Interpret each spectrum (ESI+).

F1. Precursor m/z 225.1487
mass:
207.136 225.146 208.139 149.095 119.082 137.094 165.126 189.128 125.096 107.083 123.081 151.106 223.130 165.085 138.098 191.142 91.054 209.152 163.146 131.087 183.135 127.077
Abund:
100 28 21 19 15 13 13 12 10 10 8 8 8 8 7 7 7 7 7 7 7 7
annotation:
[C13H19O2+ loss of H2O] [C13H21O3+ (precursor)] - [C10H13O+ loss of C3H8O2] - [C9H13O+ loss of C4H8O2] [C11H17O+ loss of C2H4O2] [C13H17O+ loss of 2 H2O] [C8H13O+ loss of C5H8O2] - [C8H11O+ loss of C5H10O2] - - - - - [C7H7+ loss of C6H14O3] - [C12H19+ loss of CH2O3] - - -
Result: C13H21O3+; most likely C13H20O3 as [M+H]+. No structure assigned. Eluted at 186 s.

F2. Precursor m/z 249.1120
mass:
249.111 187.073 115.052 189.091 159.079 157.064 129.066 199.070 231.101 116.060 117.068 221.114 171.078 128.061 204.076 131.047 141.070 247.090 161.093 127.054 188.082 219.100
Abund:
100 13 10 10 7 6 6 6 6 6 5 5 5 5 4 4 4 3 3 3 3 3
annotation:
[C14H17O4+ (precursor)] [C12H11O2+ loss of C2H6O2] [C9H7+ loss of C5H10O4] [C12H13O2+ loss of C2H4O2] [C11H11O+ loss of C3H6O3] [C11H9O+ loss of C3H8O3] - - [C14H15O3+ loss of H2O] - [C9H9+ loss of C5H8O4] [C13H17O3+ loss of CO] [C12H11O+ loss of C2H6O3] - - [C9H7O+ loss of C5H10O3] [C11H9+ loss of C3H8O4] - - [C10H7+ loss of C4H10O4] - [C13H15O3+ loss of CH2O]
Result: The ion is C14H17O4+. Possibly formed in the source. Eluted at 161 s.

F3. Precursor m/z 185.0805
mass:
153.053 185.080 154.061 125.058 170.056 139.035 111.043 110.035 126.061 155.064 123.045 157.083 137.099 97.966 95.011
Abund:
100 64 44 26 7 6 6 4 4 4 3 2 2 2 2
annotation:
[C8H9O3+ loss of CH4O] [C9H13O4+ (precursor)] - [C7H9O2+ loss of C2H4O2] - - [C6H7O2+ loss of C3H6O2] - - - - - - - -
Result: The ion is C9H13O4+. Possibly formed in the source. Eluted at 130 s.

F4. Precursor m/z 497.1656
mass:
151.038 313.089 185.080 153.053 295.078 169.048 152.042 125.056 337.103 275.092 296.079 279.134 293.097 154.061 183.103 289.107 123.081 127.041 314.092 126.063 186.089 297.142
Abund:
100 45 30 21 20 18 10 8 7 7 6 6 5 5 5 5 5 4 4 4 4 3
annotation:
[C8H7O3+] [C14H17O8+ loss of C9H12O4] [C9H13O4+] [C8H9O3+] [C14H15O7+] [C8H9O4+] - - [C20H17O5+ loss of C3H12O7] [C15H15O5+] - [C19H19O2+] - - - [C16H17O5+] [C8H11O+] - - - - -
Result: C23H29O12+; most likely C23H28O12 as [M+H]+. No structure assigned. Eluted at 196 s.
Candidates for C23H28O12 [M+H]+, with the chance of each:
  COc1cc(C(=O)OCC2OC(Oc3cc(OC)c(OC)c(OC)c3)C(O)C(O)C2O)ccc1O 0.52
  something else 0.48

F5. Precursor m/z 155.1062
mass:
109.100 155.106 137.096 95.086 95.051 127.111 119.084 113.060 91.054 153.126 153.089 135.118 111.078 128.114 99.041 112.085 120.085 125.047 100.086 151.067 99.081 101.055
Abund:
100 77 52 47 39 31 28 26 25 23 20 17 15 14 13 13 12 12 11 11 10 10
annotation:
[C8H13+ loss of CH2O2] [C9H15O2+ (precursor)] [C9H13O+ loss of H2O] [C7H11+ loss of C2H4O2] - [C8H15O+ loss of CO] [C9H11+ loss of 2 H2O] [C6H9O2+ loss of C3H6] [C7H7+ loss of C2H8O2] - - - - - - - - - - - [C6H11O+ loss of C3H4O] -
Result: The ion is C9H15O2+. Eluted at 211 s.
Candidates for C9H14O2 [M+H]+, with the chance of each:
  5-pentyl-3H-furan-2-one, CCCCCC1=CCC(=O)O1 0.07
  Octahydrocoumarin, trans-(-)-, O=C1CCC2CCCCC2O1 0.05
  CCCCC1C=CCC(=O)O1 (in silico) 0.04
  something else 0.84

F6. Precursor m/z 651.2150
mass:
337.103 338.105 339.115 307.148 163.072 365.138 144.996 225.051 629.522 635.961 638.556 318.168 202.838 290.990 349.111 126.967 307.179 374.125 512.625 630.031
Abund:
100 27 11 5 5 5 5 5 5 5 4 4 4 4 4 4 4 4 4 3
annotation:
- - - - [C8H12NaO2+] - [CH5O8+] [C12H10NaO3+] - - - - - - - - - - - -
Result: The ion is C36H36NaO10+. Eluted at 94 s.

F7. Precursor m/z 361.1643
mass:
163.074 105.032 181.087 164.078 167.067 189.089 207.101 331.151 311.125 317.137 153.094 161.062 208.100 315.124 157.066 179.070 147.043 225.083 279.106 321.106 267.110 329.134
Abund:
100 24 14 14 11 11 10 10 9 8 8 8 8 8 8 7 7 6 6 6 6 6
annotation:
[C10H11O2+ loss of C10H14O4] [C7H5O+] [C10H13O3+ loss of C10H12O3] - - [C12H13O2+ loss of C8H12O4] [C12H15O3+ loss of C8H10O3] [C19H23O5+ loss of CH2O] [C19H19O4+ loss of CH6O2] [C18H21O5+ loss of C2H4O] - - - [C18H19O5+ loss of C2H6O] - [C10H11O3+ loss of C10H14O3] [C9H7O2+] - - - - [C19H21O5+ loss of CH4O]
Result: The ion is C20H25O6+. Eluted at 172 s.

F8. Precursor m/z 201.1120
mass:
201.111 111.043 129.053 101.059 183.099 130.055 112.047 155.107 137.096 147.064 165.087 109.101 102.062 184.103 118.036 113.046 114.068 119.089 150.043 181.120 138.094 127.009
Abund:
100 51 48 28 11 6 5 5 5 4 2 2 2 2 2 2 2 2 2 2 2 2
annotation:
[C10H17O4+ (precursor)] [C6H7O2+ loss of C4H10O2] [C6H9O3+ loss of C4H8O] [C5H9O2+ loss of C5H8O2] [C10H15O3+ loss of H2O] - - [C9H15O2+ loss of CH2O2] [C9H13O+ loss of CH2O2 + H2O] [C6H11O4+ loss of C4H6] - [C8H13+ loss of C2H4O4] - - - - - - - - - -
Result: The ion is C10H17O4+. Eluted at 206 s.

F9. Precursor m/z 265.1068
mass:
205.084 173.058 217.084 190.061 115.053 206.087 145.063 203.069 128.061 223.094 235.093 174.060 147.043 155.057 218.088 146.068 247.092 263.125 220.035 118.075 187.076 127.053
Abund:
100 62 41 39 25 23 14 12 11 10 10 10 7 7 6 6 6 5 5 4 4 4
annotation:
[C12H13O3+ loss of C2H4O2] [C11H9O2+ loss of C3H8O3] [C13H13O3+ loss of CH4O2] - [C9H7+ loss of C5H10O5] - [C10H9O+ loss of C4H8O4] [C12H11O3+ loss of C2H6O2] - [C12H15O4+ loss of C2H2O] [C13H15O4+ loss of CH2O] - [C9H7O2+ loss of C5H10O3] - - - - - - - [C12H11O2+ loss of C2H6O3] [C10H7+ loss of C4H10O5]
Result: The ion is C14H17O5+. Eluted at 214 s.

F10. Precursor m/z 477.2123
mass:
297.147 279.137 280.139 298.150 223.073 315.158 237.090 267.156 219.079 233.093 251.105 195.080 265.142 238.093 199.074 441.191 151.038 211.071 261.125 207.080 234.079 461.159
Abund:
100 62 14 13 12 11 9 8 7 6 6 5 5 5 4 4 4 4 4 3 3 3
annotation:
[C19H21O3+ loss of C6H12O6] [C19H19O2+ loss of C6H14O7] - - [C15H11O2+] [C19H23O4+ loss of C6H10O5] [C16H13O2+] [C15H23O4+] [C16H11O+] [C17H13O+] [C17H15O2+] [C14H11O+] [C15H21O4+] - [C13H11O2+] - - - - - - -
Result: C25H33O9+; most likely C25H32O9 as [M+H]+. No structure assigned. Eluted at 195 s.

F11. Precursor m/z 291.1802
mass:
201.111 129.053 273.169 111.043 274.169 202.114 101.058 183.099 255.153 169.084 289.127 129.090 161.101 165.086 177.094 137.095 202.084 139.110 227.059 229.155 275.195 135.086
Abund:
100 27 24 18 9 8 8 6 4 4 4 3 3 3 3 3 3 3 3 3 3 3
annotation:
[C10H17O4+ loss of C4H10O2] [C6H9O3+ loss of C8H18O3] [C14H25O5+ loss of H2O] [C6H7O2+ loss of C8H20O4] - - [C5H9O2+ loss of C9H18O4] - - - - - - - - - - - - - - -
Result: C14H27O6+; most likely C14H26O6 as [M+H]+. No structure assigned. Eluted at 204 s.
Candidates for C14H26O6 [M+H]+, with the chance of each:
  bis(2-hydroxybutyl) hexanedioate, CCC(O)COC(=O)CCCCC(=O)OCC(O)CC 0.09
  bis(3-hydroxybutyl) hexanedioate, CC(O)CCOC(=O)CCCCC(=O)OCCC(C)O 0.08
  bis(3-hydroxy-2-methylpropyl) hexanedioate, CC(CO)COC(=O)CCCCC(=O)OCC(C)CO 0.03
  something else 0.80

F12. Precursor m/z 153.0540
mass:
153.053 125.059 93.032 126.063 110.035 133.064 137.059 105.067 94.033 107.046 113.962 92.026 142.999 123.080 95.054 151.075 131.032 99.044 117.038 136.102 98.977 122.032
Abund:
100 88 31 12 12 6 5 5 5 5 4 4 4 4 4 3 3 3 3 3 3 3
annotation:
[C8H9O3+ (precursor)] [C7H9O2+ loss of CO] [C6H5O+ loss of C2H4O2] - - - - - - - - - - - - - - - - - - -
Result: The ion is C8H9O3+. Eluted at 142 s.
Candidates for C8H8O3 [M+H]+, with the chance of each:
  Vanillin, COc1cc(C=O)ccc1O 0.07
  (5-hydroxy-2-methylphenyl) formate, Cc1ccc(O)cc1OC=O 0.03
  something else 0.90

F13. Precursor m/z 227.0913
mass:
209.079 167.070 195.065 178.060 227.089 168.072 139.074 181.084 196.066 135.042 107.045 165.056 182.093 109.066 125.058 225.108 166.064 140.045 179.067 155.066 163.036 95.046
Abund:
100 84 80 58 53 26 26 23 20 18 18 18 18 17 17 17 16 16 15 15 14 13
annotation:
[C11H13O4+ loss of H2O] [C9H11O3+ loss of C2H4O2] [C10H11O4+ loss of CH4O] - [C11H15O5+ (precursor)] - [C8H11O2+ loss of C3H4O3] [C10H13O3+ loss of CH2O2] - [C8H7O2+ loss of C3H8O3] - - - [C7H9O+ loss of C4H6O4] [C7H9O2+ loss of C4H6O3] - - - - - - -
Result: The ion is C11H15O5+. Possibly formed in the source. Eluted at 135 s.

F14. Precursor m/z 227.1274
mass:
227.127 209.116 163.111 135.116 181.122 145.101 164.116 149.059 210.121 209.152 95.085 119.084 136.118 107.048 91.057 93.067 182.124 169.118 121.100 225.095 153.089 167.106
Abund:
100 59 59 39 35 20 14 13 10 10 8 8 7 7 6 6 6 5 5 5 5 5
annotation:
[C12H19O4+ (precursor)] [C12H17O3+ loss of H2O] [C11H15O+ loss of CH2O2 + H2O] [C10H15+ loss of C2H4O4] [C11H17O2+ loss of CH2O2] [C11H13+ loss of CH6O4] - [C9H9O2+ loss of C3H10O2] - - [C7H11+ loss of C5H8O4] [C9H11+ loss of C3H8O4] - [C7H7O+ loss of C5H12O3] - - - - [C9H13+ loss of C3H6O4] - [C9H13O2+ loss of C3H6O2] [C10H15O2+ loss of C2H4O2]
Result: C12H19O4+; most likely C12H18O4 as [M+H]+. No structure assigned. Eluted at 216 s.

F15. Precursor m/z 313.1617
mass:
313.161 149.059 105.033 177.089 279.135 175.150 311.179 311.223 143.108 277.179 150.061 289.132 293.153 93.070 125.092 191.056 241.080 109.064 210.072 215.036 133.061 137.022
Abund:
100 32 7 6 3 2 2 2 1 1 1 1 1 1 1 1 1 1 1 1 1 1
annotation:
[C14H26NaO6+ (precursor)] [C9H9O2+ loss of C5H17NaO4] [C7H5O+] - - - - - [C8H15O2+ loss of C6H11NaO4] - - - - [C7H9+] - - - - - - - -
Result: C14H26NaO6+; most likely C14H26O6 as [M+Na]+. No structure assigned. Another ion of the same compound would help confirm this. Eluted at 204 s.

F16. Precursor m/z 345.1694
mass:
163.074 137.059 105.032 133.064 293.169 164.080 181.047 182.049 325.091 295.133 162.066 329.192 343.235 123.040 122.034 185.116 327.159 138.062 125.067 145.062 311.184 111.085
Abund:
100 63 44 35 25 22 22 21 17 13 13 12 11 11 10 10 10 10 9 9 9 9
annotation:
[C10H11O2+ loss of C10H14O3] [C8H9O2+] [C7H5O+] [C9H9O+] - - [C9H9O4+ loss of C11H16O] - - [C19H19O3+ loss of CH6O2] - - - - - [C10H17O3+ loss of C10H8O2] [C20H23O4+ loss of H2O] - - [C10H9O+] - -
Result: The ion is C20H25O5+. Eluted at 192 s.
Candidates, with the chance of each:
  Secoisolariciresinol, COc1cc(CC(CO)C(CO)Cc2ccc(O)c(OC)c2)ccc1O as [M+H-H2O]+ 0.30
  3,4-Divanillyltetrahydrofuran, COc1cc(CC2COCC2Cc2ccc(O)c(OC)c2)ccc1O as [M+H]+ 0.10
  something else 0.60

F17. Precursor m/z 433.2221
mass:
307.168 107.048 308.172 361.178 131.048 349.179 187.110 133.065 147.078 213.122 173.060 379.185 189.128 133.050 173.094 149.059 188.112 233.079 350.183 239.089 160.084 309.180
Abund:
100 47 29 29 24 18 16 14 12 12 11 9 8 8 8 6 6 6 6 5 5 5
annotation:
[C21H23O2+ loss of C3H10O5] [C7H7O+] - [C24H25O3+ loss of H8O4] [C9H7O+] [C23H25O3+ loss of CH8O4] [C13H15O+] [C9H9O+] [C10H11O+] - [C11H9O2+] [C24H27O4+ loss of 3 H2O] [C13H17O+] - [C12H13O+] [C9H9O2+] - [C13H13O4+] - [C12H15O5+ loss of C12H18O2] - [C21H25O2+ loss of C3H8O5]
Result: C24H33O7+; most likely C24H32O7 as [M+H]+. No structure assigned. Eluted at 213 s.

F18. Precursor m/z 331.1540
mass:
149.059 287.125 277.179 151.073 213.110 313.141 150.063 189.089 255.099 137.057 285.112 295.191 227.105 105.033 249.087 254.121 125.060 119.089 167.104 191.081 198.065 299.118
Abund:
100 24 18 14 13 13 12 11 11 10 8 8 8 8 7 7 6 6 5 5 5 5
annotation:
[C9H9O2+ loss of C10H14O3] [C17H19O4+ loss of C2H4O] - [C9H11O2+ loss of C10H12O3] [C11H17O4+ loss of C8H6O] [C19H21O4+ loss of H2O] - [C12H13O2+ loss of C7H10O3] [C16H15O3+ loss of C3H8O2] [C8H9O2+ loss of C11H14O3] [C17H17O4+ loss of C2H6O] - [C15H15O2+ loss of C4H8O3] [C7H5O+] [C17H13O2+ loss of C2H10O3] - [C7H9O2+] - [C10H15O2+ loss of C9H8O3] - - -
Result: The ion is C19H23O5+. Eluted at 201 s.

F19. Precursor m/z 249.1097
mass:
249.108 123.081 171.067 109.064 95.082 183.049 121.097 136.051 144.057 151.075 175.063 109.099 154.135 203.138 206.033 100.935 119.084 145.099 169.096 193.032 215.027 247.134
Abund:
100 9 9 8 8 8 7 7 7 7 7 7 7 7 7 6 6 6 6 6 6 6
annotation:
[C12H18NaO4+ (precursor)] [C8H11O+ loss of C4H7NaO3] - [C7H9O+ loss of C5H9NaO3] - - - - - [C9H11O2+ loss of C3H7NaO2] - - - - - - - - - - - -
Result: The ion is C12H18NaO4+. Another ion of the same compound would help confirm this. Eluted at 218 s.

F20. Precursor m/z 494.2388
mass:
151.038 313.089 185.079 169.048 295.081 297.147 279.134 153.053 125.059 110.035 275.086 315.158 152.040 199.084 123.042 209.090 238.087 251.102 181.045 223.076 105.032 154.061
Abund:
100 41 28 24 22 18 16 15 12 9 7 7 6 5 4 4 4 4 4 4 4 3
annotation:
[C8H7O3+] [C14H17O8+ loss of C11H19NO] [C9H13O4+] [C8H9O4+] [C14H15O7+ loss of C11H21NO2] [C19H21O3+ loss of C6H15NO6] - [C8H9O3+] [C7H9O2+] - - [C19H23O4+ loss of C6H13NO5] - - [C7H7O2+] - [C15H12NO2+] [C17H15O2+] - [C15H11O2+] [C7H5O+] -
Result: C25H36NO9+; most likely C25H32O9 as [M+NH4]+. No structure assigned. Eluted at 196 s.

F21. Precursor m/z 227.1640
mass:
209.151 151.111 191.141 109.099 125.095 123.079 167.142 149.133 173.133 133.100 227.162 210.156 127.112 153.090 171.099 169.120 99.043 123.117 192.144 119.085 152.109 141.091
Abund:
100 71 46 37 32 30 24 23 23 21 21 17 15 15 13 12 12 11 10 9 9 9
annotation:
[C13H21O2+ loss of H2O] [C10H15O+ loss of C3H8O2] [C13H19O+ loss of 2 H2O] [C8H13+ loss of C5H10O3] [C8H13O+ loss of C5H10O2] [C8H11O+ loss of C5H12O2] [C11H19O+ loss of C2H4O2] [C11H17+ loss of C2H6O3] [C13H17+ loss of 3 H2O] [C10H13+ loss of C3H10O3] [C13H23O3+ (precursor)] - [C8H15O+ loss of C5H8O2] [C9H13O2+ loss of C4H10O] [C9H15O3+ loss of C4H8] [C10H17O2+ loss of C3H6O] [C5H7O2+ loss of C8H16O] [C9H15+ loss of C4H8O3] - [C9H11+ loss of C4H12O3] - [C8H13O2+ loss of C5H10O]
Result: C13H23O3+; most likely C13H22O3 as [M+H]+. No structure assigned. Eluted at 177 s.

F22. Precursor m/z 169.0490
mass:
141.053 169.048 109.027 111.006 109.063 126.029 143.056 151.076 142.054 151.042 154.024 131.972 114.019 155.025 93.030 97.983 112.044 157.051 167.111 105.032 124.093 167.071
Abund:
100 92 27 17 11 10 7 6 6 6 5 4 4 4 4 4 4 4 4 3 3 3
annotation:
[C7H9O3+ loss of CO] [C8H9O4+ (precursor)] [C6H5O2+ loss of C2H4O2] [C5H3O3+ loss of C3H6O] - - - - - - - - - - - - - - - - - -
Result: The ion is C8H9O4+. Eluted at 121 s.
Candidates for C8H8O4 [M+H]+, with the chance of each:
  2,6-Dimethoxyquinone, COC1=CC(=O)C=C(OC)C1=O 0.07
  (2-hydroxy-4-methoxyphenyl) formate, COc1ccc(OC=O)c(O)c1 0.06
  (2-hydroxy-3-methoxyphenyl) formate, COc1cccc(OC=O)c1O 0.05
  something else 0.82

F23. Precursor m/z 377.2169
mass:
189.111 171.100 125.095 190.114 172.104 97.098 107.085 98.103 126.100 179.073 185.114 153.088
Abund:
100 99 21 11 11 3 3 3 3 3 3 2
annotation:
[C9H17O4+ loss of C9H16O4] [C9H15O3+] [C8H13O+] - - - - - - - - -
Result: The ion is C18H33O8+. Eluted at 183 s.

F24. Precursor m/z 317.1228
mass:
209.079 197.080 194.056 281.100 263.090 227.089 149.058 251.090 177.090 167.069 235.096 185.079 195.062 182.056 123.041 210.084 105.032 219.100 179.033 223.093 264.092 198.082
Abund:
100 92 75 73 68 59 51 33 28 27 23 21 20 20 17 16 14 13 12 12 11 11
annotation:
[C11H13O4+ loss of C3H8O4] [C10H13O4+ loss of C4H8O4] - [C14H17O6+ loss of 2 H2O] [C14H15O5+ loss of 3 H2O] [C11H15O5+ loss of C3H6O3] [C9H9O2+ loss of C5H12O6] [C13H15O5+ loss of CH6O3] [C11H13O2+ loss of C3H8O6] [C9H11O3+ loss of C5H10O5] [C13H15O4+ loss of CH6O4] [C9H13O4+ loss of C5H8O4] - - [C7H7O2+ loss of C7H14O6] - [C7H5O+] [C13H15O3+ loss of CH6O5] - [C12H15O4+ loss of C2H6O4] - -
Result: The ion is C14H21O8+. Possibly formed in the source. Eluted at 134 s.

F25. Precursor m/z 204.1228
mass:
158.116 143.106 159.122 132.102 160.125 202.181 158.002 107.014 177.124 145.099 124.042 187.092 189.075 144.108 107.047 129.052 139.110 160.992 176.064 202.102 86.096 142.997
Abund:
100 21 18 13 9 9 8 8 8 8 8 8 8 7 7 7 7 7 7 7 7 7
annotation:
[C8H16NO2+ loss of CH2O2] [C8H15O2+ loss of CH3NO2] - [C6H14NO2+ loss of C3H4O2] - - - - - - - - - - [C7H7O+ loss of C2H11NO3] - - - - - [C5H12N+ loss of C4H6O4] -
Result: The ion is C9H18NO4+. Eluted at 154 s.

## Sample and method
Species: Homo sapiens
Instrument: maXis
Preparation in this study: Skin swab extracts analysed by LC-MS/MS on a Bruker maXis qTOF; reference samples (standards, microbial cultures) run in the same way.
Material: skin swab
Data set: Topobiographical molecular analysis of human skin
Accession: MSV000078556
